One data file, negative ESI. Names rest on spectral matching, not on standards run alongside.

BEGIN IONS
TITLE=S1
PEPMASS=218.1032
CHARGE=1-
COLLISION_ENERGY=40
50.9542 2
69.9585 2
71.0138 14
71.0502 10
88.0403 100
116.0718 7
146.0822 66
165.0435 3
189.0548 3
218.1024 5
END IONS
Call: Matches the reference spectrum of pantothenic acid. Formula C9H17NO5, ion [M-H]-, structure CC(C)(CO)C(O)C(=O)NCCC(=O)O. Stereochemistry is not determined. tR 464 s.
Assigned peaks: 71.0138 C3H3O2-; 71.0502 C4H7O- (*C(C)(C)CO); 88.0403 C3H6NO2-; 116.0718 C5H10NO2-; 146.0822 C6H12NO3- (*NC(=O)C(O)C(C)(C)CO); 218.1024 precursor

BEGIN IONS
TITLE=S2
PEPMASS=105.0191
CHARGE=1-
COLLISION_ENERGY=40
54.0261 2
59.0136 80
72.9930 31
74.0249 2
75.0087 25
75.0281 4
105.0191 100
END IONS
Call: Composition C3H5O4-; not identified further. tR 466 s.
Assigned peaks: 59.0136 C2H3O2- loss of CH2O2; 72.9930 C2HO3- loss of CH4O; 75.0087 C2H3O3- loss of CH2O; 105.0191 precursor

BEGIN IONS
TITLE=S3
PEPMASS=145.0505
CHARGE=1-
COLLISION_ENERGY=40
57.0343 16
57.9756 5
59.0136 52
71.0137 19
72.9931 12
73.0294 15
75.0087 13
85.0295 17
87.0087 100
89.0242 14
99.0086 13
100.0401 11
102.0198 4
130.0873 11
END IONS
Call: Composition C6H9O4-; not identified further. tR 466 s.
Assigned peaks: 57.0343 C3H5O- loss of C3H4O3; 59.0136 C2H3O2- loss of C4H6O2; 71.0137 C3H3O2- loss of C3H6O2; 72.9931 C2HO3- loss of C4H8O; 73.0294 C3H5O2- loss of C3H4O2; 75.0087 C2H3O3- loss of C4H6O; 85.0295 C4H5O2- loss of C2H4O2; 87.0087 C3H3O3- loss of C3H6O; 89.0242 C3H5O3- loss of C3H4O; 99.0086 C4H3O3- loss of C2H6O

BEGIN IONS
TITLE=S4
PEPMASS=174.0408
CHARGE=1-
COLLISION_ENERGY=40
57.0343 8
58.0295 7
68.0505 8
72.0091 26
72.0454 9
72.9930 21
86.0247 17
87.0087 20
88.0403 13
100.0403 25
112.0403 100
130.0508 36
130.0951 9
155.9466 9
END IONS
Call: Composition C6H8NO5-; not identified further. tR 468 s.
Assigned peaks: 57.0343 C3H5O-; 58.0295 C2H4NO-; 68.0505 C4H6N-; 72.0091 C2H2NO2-; 72.0454 C3H6NO-; 72.9930 C2HO3-; 86.0247 C3H4NO2- loss of C3H4O3; 87.0087 C3H3O3- loss of C3H5NO2; 88.0403 C3H6NO2- loss of C3H2O3; 100.0403 C4H6NO2- loss of C2H2O3; 112.0403 C5H6NO2- loss of CH2O3; 130.0508 C5H8NO3- loss of CO2

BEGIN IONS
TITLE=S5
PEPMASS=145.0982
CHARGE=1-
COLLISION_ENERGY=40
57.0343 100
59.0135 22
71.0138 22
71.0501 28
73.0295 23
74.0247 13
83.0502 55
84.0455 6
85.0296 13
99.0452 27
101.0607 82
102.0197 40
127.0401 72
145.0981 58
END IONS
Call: Composition C6H13N2O2-; not identified further. tR 470 s.
Assigned peaks: 57.0343 C3H5O- loss of C3H8N2O; 59.0135 C2H3O2- loss of C4H10N2; 71.0138 C3H3O2- loss of C3H10N2; 71.0501 C4H7O- loss of C2H6N2O; 73.0295 C3H5O2- loss of C3H8N2; 74.0247 C2H4NO2- loss of C4H9N; 83.0502 C5H7O- loss of CH6N2O; 84.0455 C4H6NO- loss of C2H7NO; 85.0296 C4H5O2- loss of C2H8N2; 99.0452 C5H7O2- loss of CH6N2; 101.0607 C5H9O2- loss of CH4N2; 145.0981 precursor

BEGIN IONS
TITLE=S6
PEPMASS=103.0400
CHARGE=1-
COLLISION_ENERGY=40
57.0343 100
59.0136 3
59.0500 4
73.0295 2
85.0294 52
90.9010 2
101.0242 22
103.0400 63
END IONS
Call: Composition C4H7O3-; not identified further. tR 474 s.
Assigned peaks: 57.0343 C3H5O- loss of CH2O2; 59.0500 C3H7O- loss of CO2; 85.0294 C4H5O2- loss of H2O; 103.0400 precursor

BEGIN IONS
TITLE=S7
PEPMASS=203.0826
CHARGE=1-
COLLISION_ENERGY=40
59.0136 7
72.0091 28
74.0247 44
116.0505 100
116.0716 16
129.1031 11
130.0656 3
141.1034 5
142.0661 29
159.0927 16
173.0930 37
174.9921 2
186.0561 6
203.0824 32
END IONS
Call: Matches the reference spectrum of Tryptophan. Formula C11H12N2O2, ion [M-H]-, structure NC(Cc1c[nH]c2ccccc12)C(=O)O. tR 474 s.
Assigned peaks: 72.0091 C2H2NO2-; 74.0247 C2H4NO2- glycinate; 116.0505 C8H6N- (*c1c[nH]c2ccccc12); 130.0656 C9H8N- (*Cc1c[nH]c2ccccc12); 142.0661 C10H8N- loss of CH3NO2; 159.0927 C10H11N2- loss of CO2; 186.0561 C11H8NO2- loss of NH3; 203.0824 precursor

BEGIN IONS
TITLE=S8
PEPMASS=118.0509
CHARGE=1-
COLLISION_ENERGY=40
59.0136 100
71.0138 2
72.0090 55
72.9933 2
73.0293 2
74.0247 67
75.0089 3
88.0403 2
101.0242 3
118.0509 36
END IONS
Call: Likely formula C4H9NO3 ([M-H]-, ion C4H8NO3-). Likely class: Carboxylic acids and derivatives. tR 474 s.
Assigned peaks: 59.0136 C2H3O2- loss of C2H5NO; 72.0090 C2H2NO2- loss of C2H6O; 74.0247 C2H4NO2- loss of C2H4O; 118.0509 precursor
Chance of each structure for C4H9NO3 [M-H]-: threonine, CC(O)C(N)C(=O)O: 33%; not listed: 67%

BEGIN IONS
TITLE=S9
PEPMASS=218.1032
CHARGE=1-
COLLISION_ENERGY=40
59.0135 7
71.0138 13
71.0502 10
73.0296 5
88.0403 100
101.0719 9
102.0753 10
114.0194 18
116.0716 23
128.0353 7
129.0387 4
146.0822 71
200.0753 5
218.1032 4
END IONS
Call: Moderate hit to pantothenic acid, CC(C)(CO)C(O)C(=O)NCCC(=O)O; C9H17NO5 as [M-H]-. The formula is firmer than the structure. tR 476 s.
Assigned peaks: 59.0135 C2H3O2-; 71.0138 C3H3O2-; 71.0502 C4H7O-; 88.0403 C3H6NO2-; 116.0716 C5H10NO2-; 146.0822 C6H12NO3- loss of C3H4O2; 218.1032 precursor

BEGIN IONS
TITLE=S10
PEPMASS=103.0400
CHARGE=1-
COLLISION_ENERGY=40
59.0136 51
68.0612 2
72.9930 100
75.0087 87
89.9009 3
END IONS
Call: Composition C4H7O3-; not identified further. tR 478 s.
Assigned peaks: 59.0136 C2H3O2- loss of C2H4O; 72.9930 C2HO3- loss of C2H6; 75.0087 C2H3O3- loss of C2H4

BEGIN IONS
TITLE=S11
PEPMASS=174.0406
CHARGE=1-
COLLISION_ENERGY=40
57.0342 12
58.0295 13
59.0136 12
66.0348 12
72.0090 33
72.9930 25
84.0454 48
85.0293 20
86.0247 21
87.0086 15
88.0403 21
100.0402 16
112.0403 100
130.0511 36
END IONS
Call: Composition C6H8NO5-; not identified further. tR 480 s.
Assigned peaks: 57.0342 C3H5O-; 58.0295 C2H4NO-; 59.0136 C2H3O2-; 66.0348 C4H4N-; 72.0090 C2H2NO2-; 72.9930 C2HO3-; 84.0454 C4H6NO- loss of C2H2O4; 85.0293 C4H5O2- loss of C2H3NO3; 86.0247 C3H4NO2- loss of C3H4O3; 87.0086 C3H3O3- loss of C3H5NO2; 88.0403 C3H6NO2- loss of C3H2O3; 100.0402 C4H6NO2- loss of C2H2O3; 112.0403 C5H6NO2- loss of CH2O3; 130.0511 C5H8NO3- loss of CO2

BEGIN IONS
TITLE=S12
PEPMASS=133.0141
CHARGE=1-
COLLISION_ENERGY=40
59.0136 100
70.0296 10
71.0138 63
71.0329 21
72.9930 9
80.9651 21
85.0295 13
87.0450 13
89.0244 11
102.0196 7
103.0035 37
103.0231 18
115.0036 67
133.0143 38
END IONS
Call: Composition C4H5O5-; not identified further. tR 482 s.
Assigned peaks: 59.0136 C2H3O2- loss of C2H2O3; 71.0138 C3H3O2- loss of CH2O3; 72.9930 C2HO3- loss of C2H4O2; 89.0244 C3H5O3- loss of CO2; 103.0035 C3H3O4- loss of CH2O; 115.0036 C4H3O4- loss of H2O; 133.0143 precursor

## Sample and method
Species named by the depositors: Homo sapiens
MS platform: Thermo Q Exactive Plus Orbitrap
Run details: chromatography: HILIC; Water''s Xbridge amide (100 x 3mm, 3.5 um); material: Brain
Study: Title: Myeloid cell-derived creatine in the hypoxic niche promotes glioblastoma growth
